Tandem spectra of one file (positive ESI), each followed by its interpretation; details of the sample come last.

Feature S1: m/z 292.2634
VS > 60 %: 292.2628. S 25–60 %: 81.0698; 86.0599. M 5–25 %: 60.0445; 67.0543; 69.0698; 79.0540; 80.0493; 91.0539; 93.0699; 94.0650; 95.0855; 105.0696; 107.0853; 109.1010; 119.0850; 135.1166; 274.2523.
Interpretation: The ion is C19H34NO+. Confidence 0.92. RT 6.3 min.
Assigned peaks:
m/z 292.2628 precursor
m/z 274.2523 C19H32N+
m/z 135.1166 C10H15+
m/z 119.0850 C9H11+
m/z 109.1010 C8H13+
m/z 107.0853 C8H11+
m/z 105.0696 C8H9+
m/z 95.0855 C7H11+
m/z 94.0650 C6H8N+
m/z 93.0699 C7H9+
m/z 91.0539 C7H7+
m/z 86.0599 C4H8NO+
m/z 81.0698 C6H9+
m/z 80.0493 C5H6N+
m/z 79.0540 C6H7+
m/z 69.0698 C5H9+
m/z 67.0543 C5H7+
m/z 60.0445 C2H6NO+

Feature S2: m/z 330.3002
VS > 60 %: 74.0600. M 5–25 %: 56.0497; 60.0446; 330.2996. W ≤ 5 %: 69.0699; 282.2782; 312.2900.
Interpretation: The ion is C19H40NO3+. Confidence 1.00. RT 6.7 min.
Assigned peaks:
m/z 330.2996 precursor
m/z 74.0600 C3H8NO+
m/z 60.0446 C2H6NO+
m/z 56.0497 C3H6N+

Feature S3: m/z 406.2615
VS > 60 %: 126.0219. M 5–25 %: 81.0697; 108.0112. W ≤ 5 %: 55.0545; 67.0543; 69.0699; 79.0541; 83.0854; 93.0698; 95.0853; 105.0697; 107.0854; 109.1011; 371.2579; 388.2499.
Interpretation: C20H40NO5S+; most likely C20H39NO5S as [M+H]+. No structure assigned. Confidence 0.93. RT 6.6 min.
Assigned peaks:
m/z 126.0219 C2H8NO3S+
m/z 108.0112 C2H6NO2S+
m/z 95.0853 C7H11+
m/z 81.0697 C6H9+
m/z 69.0699 C5H9+
m/z 67.0543 C5H7+
m/z 55.0545 C4H7+

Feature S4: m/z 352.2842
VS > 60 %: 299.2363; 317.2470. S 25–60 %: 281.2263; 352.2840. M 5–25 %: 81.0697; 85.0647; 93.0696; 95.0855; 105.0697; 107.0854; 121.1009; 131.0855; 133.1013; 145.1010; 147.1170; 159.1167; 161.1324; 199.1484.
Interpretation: The ion is C21H38NO3+. Confidence 1.00. RT 6.5 min.
Assigned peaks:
m/z 352.2840 precursor
m/z 317.2470 C21H33O2+
m/z 299.2363 C21H31O+
m/z 281.2263 C21H29+
m/z 161.1324 C12H17+
m/z 159.1167 C12H15+
m/z 147.1170 C11H15+
m/z 145.1010 C11H13+
m/z 133.1013 C10H13+
m/z 131.0855 C10H11+
m/z 121.1009 C9H13+
m/z 107.0854 C8H11+
m/z 105.0697 C8H9+
m/z 95.0855 C7H11+
m/z 93.0696 C7H9+
m/z 85.0647 C5H9O+
m/z 81.0697 C6H9+

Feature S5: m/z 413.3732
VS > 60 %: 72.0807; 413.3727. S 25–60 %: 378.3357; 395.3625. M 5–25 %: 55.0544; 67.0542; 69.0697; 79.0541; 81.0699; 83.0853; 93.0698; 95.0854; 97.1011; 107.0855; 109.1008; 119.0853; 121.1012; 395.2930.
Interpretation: C24H49N2O3+; most likely C24H48N2O3 as [M+H]+. No structure assigned. Confidence 0.83. RT 6.3 min.
Assigned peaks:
m/z 413.3727 precursor
m/z 395.3625 C24H47N2O2+
m/z 378.3357 C24H44NO2+
m/z 121.1012 C9H13+
m/z 119.0853 C9H11+
m/z 109.1008 C8H13+
m/z 107.0855 C8H11+
m/z 97.1011 C7H13+
m/z 95.0854 C7H11+
m/z 93.0698 C7H9+
m/z 83.0853 C6H11+
m/z 81.0699 C6H9+
m/z 79.0541 C6H7+
m/z 72.0807 C4H10N+
m/z 69.0697 C5H9+
m/z 67.0542 C5H7+
m/z 55.0544 C4H7+

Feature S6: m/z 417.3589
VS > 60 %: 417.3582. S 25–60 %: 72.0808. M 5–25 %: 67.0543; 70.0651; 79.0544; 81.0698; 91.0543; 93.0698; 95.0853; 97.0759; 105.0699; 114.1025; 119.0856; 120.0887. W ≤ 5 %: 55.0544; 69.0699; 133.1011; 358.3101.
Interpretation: C25H45N4O+; most likely C25H44N4O as [M+H]+. No structure assigned. Confidence 0.77. RT 6.7 min.
Assigned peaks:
m/z 417.3582 precursor
m/z 358.3101 C24H40NO+
m/z 133.1011 C10H13+
m/z 119.0856 C9H11+
m/z 114.1025 C5H12N3+
m/z 105.0699 C8H9+
m/z 97.0759 C5H9N2+
m/z 95.0853 C7H11+
m/z 93.0698 C7H9+
m/z 91.0543 C7H7+
m/z 81.0698 C6H9+
m/z 79.0544 C6H7+
m/z 72.0808 C4H10N+
m/z 70.0651 C4H8N+
m/z 69.0699 C5H9+
m/z 67.0543 C5H7+
m/z 55.0544 C4H7+

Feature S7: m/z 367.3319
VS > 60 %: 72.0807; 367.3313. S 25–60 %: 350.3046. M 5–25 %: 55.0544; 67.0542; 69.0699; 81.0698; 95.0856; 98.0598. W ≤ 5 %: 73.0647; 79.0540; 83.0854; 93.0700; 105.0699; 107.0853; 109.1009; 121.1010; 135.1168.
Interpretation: Level 3: related to FA 19:2 amide of putrescine, with +O -CH2 (+1.9793 Da). 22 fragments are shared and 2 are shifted. So [M+H]+ of C22H42N2O2. RT 6.4 min.
Assigned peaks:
m/z 367.3313 precursor
m/z 350.3046 C22H40NO2+
m/z 135.1168 C10H15+
m/z 121.1010 C9H13+
m/z 109.1009 C8H13+
m/z 107.0853 C8H11+
m/z 105.0699 C8H9+
m/z 98.0598 C5H8NO+
m/z 95.0856 C7H11+
m/z 93.0700 C7H9+
m/z 83.0854 C6H11+
m/z 81.0698 C6H9+
m/z 79.0540 C6H7+
m/z 73.0647 C4H9O+
m/z 72.0807 C4H10N+
m/z 69.0699 C5H9+
m/z 67.0542 C5H7+
m/z 55.0544 C4H7+

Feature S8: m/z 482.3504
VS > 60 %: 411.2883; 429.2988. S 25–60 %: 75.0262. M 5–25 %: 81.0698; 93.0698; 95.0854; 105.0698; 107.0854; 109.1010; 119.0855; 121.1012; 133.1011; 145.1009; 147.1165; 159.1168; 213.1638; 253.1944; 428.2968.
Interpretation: C27H48NO6+; most likely C27H44O6 as [M+NH4]+. No structure assigned. Confidence 0.94. RT 6.3 min.
Assigned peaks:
m/z 429.2988 C27H41O4+
m/z 411.2883 C27H39O3+
m/z 253.1944 C19H25+
m/z 213.1638 C16H21+
m/z 159.1168 C12H15+
m/z 147.1165 C11H15+
m/z 145.1009 C11H13+
m/z 133.1011 C10H13+
m/z 121.1012 C9H13+
m/z 119.0855 C9H11+
m/z 109.1010 C8H13+
m/z 107.0854 C8H11+
m/z 105.0698 C8H9+
m/z 95.0854 C7H11+
m/z 93.0698 C7H9+
m/z 81.0698 C6H9+

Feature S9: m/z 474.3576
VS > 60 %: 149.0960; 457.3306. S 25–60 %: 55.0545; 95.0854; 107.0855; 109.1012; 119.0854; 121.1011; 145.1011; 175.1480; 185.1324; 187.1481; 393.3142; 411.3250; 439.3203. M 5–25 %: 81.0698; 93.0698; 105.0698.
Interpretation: The ion is C29H48NO4+. Confidence 1.00. RT 6.8 min.
Assigned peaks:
m/z 457.3306 C29H45O4+
m/z 439.3203 C29H43O3+
m/z 411.3250 C28H43O2+
m/z 393.3142 C28H41O+
m/z 187.1481 C14H19+
m/z 185.1324 C14H17+
m/z 175.1480 C13H19+
m/z 149.0960 C10H13O+
m/z 145.1011 C11H13+
m/z 121.1011 C9H13+
m/z 119.0854 C9H11+
m/z 109.1012 C8H13+
m/z 107.0855 C8H11+
m/z 105.0698 C8H9+
m/z 95.0854 C7H11+
m/z 93.0698 C7H9+
m/z 81.0698 C6H9+
m/z 55.0545 C4H7+

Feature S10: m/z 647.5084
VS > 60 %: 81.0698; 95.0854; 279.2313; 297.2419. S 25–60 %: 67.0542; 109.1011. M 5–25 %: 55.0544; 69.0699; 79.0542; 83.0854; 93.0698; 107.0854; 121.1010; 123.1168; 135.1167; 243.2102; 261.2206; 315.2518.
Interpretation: The ion is C36H71O9+. Another ion of the same compound would help confirm this. Confidence 0.95. RT 6.5 min.
Assigned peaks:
m/z 315.2518 C18H35O4+
m/z 297.2419 C18H33O3+
m/z 279.2313 C18H31O2+
m/z 261.2206 C18H29O+
m/z 243.2102 C18H27+
m/z 135.1167 C10H15+
m/z 123.1168 C9H15+
m/z 121.1010 C9H13+
m/z 109.1011 C8H13+
m/z 107.0854 C8H11+
m/z 95.0854 C7H11+
m/z 93.0698 C7H9+
m/z 83.0854 C6H11+
m/z 81.0698 C6H9+
m/z 79.0542 C6H7+
m/z 69.0699 C5H9+
m/z 67.0542 C5H7+
m/z 55.0544 C4H7+

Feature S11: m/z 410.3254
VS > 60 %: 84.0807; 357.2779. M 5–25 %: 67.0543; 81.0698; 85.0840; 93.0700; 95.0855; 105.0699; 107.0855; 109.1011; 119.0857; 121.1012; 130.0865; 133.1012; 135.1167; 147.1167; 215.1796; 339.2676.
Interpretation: The ion is C24H44NO4+. Confidence 1.00. RT 6.8 min.
Assigned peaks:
m/z 357.2779 C24H37O2+
m/z 339.2676 C24H35O+
m/z 215.1796 C16H23+
m/z 147.1167 C11H15+
m/z 135.1167 C10H15+
m/z 133.1012 C10H13+
m/z 121.1012 C9H13+
m/z 119.0857 C9H11+
m/z 109.1011 C8H13+
m/z 107.0855 C8H11+
m/z 105.0699 C8H9+
m/z 95.0855 C7H11+
m/z 93.0700 C7H9+
m/z 81.0698 C6H9+
m/z 67.0543 C5H7+

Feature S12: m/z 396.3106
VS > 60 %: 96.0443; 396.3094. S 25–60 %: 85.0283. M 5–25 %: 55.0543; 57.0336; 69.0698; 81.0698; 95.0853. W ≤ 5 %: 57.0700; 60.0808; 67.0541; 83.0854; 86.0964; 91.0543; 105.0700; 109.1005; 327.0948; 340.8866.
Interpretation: The ion is C23H42NO4+. Confidence 0.99. RT 6.6 min.
Assigned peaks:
m/z 396.3094 precursor
m/z 96.0443 C5H6NO+
m/z 95.0853 C7H11+
m/z 85.0283 C4H5O2+
m/z 81.0698 C6H9+
m/z 69.0698 C5H9+
m/z 67.0541 C5H7+
m/z 57.0336 C3H5O+
m/z 55.0543 C4H7+

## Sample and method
Species: Mus musculus
Mass spectrometer: Q Exactive
Study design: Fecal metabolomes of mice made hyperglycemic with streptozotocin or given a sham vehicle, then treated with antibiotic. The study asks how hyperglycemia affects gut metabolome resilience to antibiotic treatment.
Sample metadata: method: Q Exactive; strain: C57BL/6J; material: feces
Dataset: Hyperglycemic Gut Antibiotic Resilience
Keywords: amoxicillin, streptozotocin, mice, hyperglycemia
